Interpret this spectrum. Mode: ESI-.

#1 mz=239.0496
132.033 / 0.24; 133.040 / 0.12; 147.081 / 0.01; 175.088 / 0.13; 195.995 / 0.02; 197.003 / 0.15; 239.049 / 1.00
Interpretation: C10H12N2O3S, seen as [M-H]-. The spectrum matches Bentazone, CC(C)N1C(=O)c2ccccc2NS1(=O)=O (MSI level 2).
Fragment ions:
  239.049 C10H11N2O3S- precursor
  197.003 C7H5N2O3S- loss of C3H6
  175.088 C10H11N2O- loss of O2S
  147.081 C10H11O- loss of N2O2S
  133.040 C7H5N2O- loss of C3H6O2S
  132.033 C7H4N2O-•
